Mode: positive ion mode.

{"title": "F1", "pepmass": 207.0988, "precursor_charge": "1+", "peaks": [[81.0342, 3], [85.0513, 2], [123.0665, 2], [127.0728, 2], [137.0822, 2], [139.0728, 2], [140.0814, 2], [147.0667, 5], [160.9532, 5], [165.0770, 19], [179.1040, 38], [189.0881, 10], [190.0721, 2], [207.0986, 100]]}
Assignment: C8H11N6O+; most likely C8H10N6O as [M+H]+. No structure assigned. It comes off at 1.9 min.

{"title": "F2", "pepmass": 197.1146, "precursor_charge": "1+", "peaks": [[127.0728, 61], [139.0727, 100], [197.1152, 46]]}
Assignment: C7H13N6O+; most likely C7H12N6O as [M+H]+. No structure assigned. It comes off at 2.4 min.
Ranked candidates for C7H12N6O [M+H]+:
- CC(=O)CCNc1nc(N)nc(N)n1 (in silico), p=19%
- 2-N-(prop-2-enoxymethyl)-1,3,5-triazine-2,4,6-triamine, C=CCOCNc1nc(N)nc(N)n1, p=14%
- other, p=67%

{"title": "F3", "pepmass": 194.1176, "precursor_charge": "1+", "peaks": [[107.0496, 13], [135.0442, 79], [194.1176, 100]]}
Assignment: The ion is C11H16NO2+. It comes off at 2.5 min.

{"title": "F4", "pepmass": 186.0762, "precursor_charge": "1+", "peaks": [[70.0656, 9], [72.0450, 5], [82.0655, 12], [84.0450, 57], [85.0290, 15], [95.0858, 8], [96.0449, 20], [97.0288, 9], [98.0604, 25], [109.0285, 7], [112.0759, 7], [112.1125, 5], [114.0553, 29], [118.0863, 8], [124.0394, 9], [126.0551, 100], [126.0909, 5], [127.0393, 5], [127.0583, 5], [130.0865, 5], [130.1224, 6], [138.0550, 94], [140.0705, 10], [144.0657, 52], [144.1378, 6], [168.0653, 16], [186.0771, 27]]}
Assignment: The ion is C8H12NO4+. It comes off at 2.6 min.

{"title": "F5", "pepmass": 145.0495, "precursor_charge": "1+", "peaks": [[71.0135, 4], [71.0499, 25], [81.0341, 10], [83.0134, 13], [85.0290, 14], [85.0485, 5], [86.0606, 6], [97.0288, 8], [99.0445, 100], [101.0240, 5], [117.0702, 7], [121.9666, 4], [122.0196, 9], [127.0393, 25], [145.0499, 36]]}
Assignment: The ion is C6H9O4+. It comes off at 2.8 min.

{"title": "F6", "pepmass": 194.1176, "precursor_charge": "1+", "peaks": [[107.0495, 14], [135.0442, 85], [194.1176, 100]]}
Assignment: The ion is C11H16NO2+. It comes off at 2.9 min.

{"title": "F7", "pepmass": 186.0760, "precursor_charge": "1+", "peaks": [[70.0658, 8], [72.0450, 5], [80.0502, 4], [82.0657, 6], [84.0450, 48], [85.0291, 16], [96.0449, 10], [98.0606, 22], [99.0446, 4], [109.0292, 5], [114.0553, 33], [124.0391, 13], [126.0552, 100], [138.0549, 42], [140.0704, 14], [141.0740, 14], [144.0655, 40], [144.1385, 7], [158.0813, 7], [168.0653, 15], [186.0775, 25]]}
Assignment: The ion is C8H12NO4+. It comes off at 3.0 min.

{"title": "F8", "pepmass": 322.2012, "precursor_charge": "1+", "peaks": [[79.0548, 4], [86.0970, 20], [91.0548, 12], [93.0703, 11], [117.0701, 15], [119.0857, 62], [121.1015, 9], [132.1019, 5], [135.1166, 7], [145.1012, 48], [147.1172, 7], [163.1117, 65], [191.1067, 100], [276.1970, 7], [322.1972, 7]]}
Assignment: [M+H]+ of CFA-L-isoleucine (C18H27NO4); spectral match. CCC1C=C(C(=O)NC(C(=O)O)C(C)CC)C2CCC(=O)C2C1 Ambiguous: CCC1CC2C(=O)CCC2C(C(=O)N=C(C(=O)O)C(C)CC)C1 fits too. (Carboxylic acids and derivatives). It comes off at 3.0 min.

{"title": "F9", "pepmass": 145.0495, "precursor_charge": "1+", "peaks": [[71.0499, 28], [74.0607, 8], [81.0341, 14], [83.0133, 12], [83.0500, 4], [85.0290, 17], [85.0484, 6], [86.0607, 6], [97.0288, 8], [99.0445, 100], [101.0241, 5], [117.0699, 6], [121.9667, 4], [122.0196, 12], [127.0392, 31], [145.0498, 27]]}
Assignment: The ion is C6H9O4+. It comes off at 3.2 min.

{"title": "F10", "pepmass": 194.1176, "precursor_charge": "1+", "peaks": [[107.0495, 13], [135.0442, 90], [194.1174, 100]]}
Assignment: The ion is C11H16NO2+. It comes off at 3.3 min.

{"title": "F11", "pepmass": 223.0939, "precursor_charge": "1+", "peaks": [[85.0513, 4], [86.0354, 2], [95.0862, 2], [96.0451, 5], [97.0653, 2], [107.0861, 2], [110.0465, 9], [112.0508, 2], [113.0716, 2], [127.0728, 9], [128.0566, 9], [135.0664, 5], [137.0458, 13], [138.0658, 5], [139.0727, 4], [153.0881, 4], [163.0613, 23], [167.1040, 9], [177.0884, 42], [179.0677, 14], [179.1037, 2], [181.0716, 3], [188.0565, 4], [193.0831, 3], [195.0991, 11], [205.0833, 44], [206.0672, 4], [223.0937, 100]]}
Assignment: C8H11N6O2+; most likely C8H10N6O2 as [M+H]+. No structure assigned. It comes off at 3.3 min.
Ranked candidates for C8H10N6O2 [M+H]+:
- 2-[(2-amino-9H-purin-6-yl)amino]propanoic acid, CC(Nc1nc(N)nc2[nH]cnc12)C(=O)O, p=15%
- other, p=85%

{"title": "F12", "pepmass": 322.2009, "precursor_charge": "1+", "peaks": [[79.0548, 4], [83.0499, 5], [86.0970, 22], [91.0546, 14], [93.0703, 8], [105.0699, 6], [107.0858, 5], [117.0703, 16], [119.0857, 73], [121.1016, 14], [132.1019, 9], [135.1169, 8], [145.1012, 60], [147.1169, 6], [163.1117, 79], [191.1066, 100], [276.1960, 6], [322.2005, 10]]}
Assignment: [M+H]+ of CFA-L-isoleucine (C18H27NO4); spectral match. CCC1C=C(C(=O)NC(C(=O)O)C(C)CC)C2CCC(=O)C2C1 Could also be CCC1CC2C(=O)CCC2C(C(=O)N=C(C(=O)O)C(C)CC)C1. Class: Carboxylic acids and derivatives. It comes off at 3.4 min.

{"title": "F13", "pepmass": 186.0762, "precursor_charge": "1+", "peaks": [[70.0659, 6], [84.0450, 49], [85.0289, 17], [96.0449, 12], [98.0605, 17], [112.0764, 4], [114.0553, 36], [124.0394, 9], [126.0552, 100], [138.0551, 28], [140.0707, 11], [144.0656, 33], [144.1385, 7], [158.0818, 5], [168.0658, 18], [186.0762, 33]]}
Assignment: The ion is C8H12NO4+. It comes off at 3.4 min.

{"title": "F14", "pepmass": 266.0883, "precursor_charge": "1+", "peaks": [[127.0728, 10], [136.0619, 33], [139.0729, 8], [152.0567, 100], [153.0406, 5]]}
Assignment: C10H12N5O4+; most likely C10H11N5O4 as [M+H]+. No structure assigned. It comes off at 3.5 min.

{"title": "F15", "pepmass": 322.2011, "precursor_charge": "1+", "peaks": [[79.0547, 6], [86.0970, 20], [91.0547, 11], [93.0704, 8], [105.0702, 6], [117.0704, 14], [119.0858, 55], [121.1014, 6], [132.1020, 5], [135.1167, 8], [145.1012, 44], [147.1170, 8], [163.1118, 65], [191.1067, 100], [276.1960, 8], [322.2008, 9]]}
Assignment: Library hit: CFA-L-isoleucine; C18H27NO4; [M+H]+; O=C(NC(C(=O)O)C(C)CC)C1=CC(CC)CC2C(=O)CCC12. The spectrum does not separate it from CCC1CC2C(=O)CCC2C(C(=O)N=C(C(=O)O)C(C)CC)C1. Compound class: Carboxylic acids and derivatives. It comes off at 3.8 min.

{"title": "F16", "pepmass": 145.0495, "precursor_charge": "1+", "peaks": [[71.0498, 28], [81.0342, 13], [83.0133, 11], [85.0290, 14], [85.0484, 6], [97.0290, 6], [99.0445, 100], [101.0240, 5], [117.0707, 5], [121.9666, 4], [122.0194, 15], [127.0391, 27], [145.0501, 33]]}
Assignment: The ion is C6H9O4+. It comes off at 3.9 min.

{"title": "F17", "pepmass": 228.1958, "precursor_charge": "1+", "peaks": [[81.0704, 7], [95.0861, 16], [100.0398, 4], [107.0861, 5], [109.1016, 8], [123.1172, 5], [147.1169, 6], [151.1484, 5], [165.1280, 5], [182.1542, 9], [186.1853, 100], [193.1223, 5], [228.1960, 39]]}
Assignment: C13H26NO2+; most likely C13H25NO2 as [M+H]+. No structure assigned. It comes off at 4.1 min.
Ranked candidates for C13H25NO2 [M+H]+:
- N-(9-methyl-8-oxodecyl)acetamide, CC(=O)NCCCCCCCC(=O)C(C)C, p=14%
- N-(10-oxoundecyl)acetamide, CC(=O)CCCCCCCCCNC(C)=O, p=13%
- CCCC(O)CC1CCCC(CC(C)=O)N1, p=12%
- N-(8-oxoundecyl)acetamide, CCCC(=O)CCCCCCCNC(C)=O, p=4%
- other, p=57%

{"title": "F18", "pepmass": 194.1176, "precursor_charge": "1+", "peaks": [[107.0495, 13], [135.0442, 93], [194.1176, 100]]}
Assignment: The ion is C11H16NO2+. It comes off at 4.2 min.

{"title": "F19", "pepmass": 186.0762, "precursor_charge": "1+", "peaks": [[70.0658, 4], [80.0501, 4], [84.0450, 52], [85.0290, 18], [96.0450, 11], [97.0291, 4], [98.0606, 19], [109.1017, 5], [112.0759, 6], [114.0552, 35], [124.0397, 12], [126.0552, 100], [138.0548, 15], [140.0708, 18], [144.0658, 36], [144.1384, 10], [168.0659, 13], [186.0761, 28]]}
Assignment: The ion is C8H12NO4+. It comes off at 4.3 min.

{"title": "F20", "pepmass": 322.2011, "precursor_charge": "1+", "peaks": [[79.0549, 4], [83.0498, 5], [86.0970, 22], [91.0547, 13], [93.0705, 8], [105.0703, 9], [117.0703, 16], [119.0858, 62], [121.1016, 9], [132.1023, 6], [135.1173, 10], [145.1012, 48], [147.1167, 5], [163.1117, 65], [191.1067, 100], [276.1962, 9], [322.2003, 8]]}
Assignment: C18H27NO4, seen as [M+H]+. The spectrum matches CFA-L-isoleucine, CCC1C=C(C(=O)NC(C(=O)O)C(C)CC)C2CCC(=O)C2C1 (MSI level 2). Alternative with the same formula: CCC1CC2C(=O)CCC2C(C(=O)N=C(C(=O)O)C(C)CC)C1. It comes off at 4.3 min.

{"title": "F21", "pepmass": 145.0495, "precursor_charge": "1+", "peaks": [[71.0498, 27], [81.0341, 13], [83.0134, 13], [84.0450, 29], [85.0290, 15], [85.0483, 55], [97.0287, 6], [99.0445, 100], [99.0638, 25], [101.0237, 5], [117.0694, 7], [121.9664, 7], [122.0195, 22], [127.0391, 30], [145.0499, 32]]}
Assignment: The ion is C6H9O4+. It comes off at 4.3 min.

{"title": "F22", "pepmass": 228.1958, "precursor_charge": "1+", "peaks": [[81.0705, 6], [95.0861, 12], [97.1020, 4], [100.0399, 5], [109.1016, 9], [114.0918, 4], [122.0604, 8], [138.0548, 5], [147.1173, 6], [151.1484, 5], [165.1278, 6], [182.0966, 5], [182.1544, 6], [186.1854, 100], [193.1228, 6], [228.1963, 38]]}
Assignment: C13H26NO2+; most likely C13H25NO2 as [M+H]+. No structure assigned. It comes off at 4.5 min.
Ranked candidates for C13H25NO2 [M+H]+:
- N-(9-methyl-8-oxodecyl)acetamide, CC(=O)NCCCCCCCC(=O)C(C)C, p=14%
- N-(10-oxoundecyl)acetamide, CC(=O)CCCCCCCCCNC(C)=O, p=13%
- CCCC(O)CC1CCCC(CC(C)=O)N1, p=12%
- N-(8-oxoundecyl)acetamide, CCCC(=O)CCCCCCCNC(C)=O, p=4%
- other, p=57%

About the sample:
Organism listed for the study: Streptomyces
MS platform: Q Exactive
Study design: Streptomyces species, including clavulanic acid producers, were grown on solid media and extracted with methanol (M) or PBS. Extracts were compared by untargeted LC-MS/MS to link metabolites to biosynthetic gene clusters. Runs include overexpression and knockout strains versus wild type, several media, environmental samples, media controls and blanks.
Sample: extract: methanol
Title: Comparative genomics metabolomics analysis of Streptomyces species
Keywords: Clavulanic acid, Streptomyces, Microbial metabolomics
